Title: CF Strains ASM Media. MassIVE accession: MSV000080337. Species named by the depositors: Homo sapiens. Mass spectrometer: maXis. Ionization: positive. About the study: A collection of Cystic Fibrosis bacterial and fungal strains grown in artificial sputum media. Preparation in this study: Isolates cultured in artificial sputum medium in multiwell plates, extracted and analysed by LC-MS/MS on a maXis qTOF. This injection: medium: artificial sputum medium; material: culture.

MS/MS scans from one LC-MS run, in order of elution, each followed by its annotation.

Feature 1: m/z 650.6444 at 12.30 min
48.0235=12 | 93.0703=15 (C7H9+) | 174.0817=14 |
185.1146=16 | 200.1142=14 | 264.2687=100 (C18H34N+) |
265.2728=30 | 280.2675=12 | 282.2787=22 (C18H36NO+) |
282.3245=16 | 395.3597=11 | 632.4181=12 |
647.4328=23 | 648.4578=19
Interpretation: Head-group and chain ions give ceramide: Cer 18:1;O2/24:0, C42H83NO3, [M+H]+.

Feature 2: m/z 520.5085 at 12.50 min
95.0906=14 | 140.0838=10 | 237.0708=11 |
250.2571=10 | 255.2376=11 | 264.1104=10 |
264.2688=100 (C18H34N+) | 265.2713=26 | 282.2782=20 (C18H36NO+) |
298.3380=13 | 317.2821=13 | 504.5078=11 |
517.3262=11 | 518.3788=11
Interpretation: Fragments are those of a ceramide. Mass fits Cer 18:1;O2/16:0, C34H67NO3, as [M+H-H2O]+. Double-bond positions are not determined.

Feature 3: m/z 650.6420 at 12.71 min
123.1197=5 | 125.0950=5 (C8H13O+) | 180.1553=5 |
253.2758=5 | 264.2686=100 (C18H34N+) | 265.2723=25 |
282.2798=20 (C18H36NO+) | 283.2816=7 | 630.6088=5 |
631.6095=9 | 632.6199=6 | 647.4420=8 |
648.4447=7 | 648.8914=5
Interpretation: Head-group and chain ions give ceramide: Cer 18:1;O2/24:0, C42H83NO3, [M+H]+.

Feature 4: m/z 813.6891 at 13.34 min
88.0875=14 | 109.1025=23 (C8H13+) | 125.0061=11 |
183.9317=17 | 184.0755=100 (C12H10NO+) | 185.0774=32 |
403.1282=16 | 508.7050=11 | 563.5419=12 |
577.5178=23 | 674.6049=13 | 676.5838=14 |
704.4236=12 | 810.5886=19
Interpretation: Level 3: SM 42:2;O2 | C47H93N2O6P | [M+H]+.
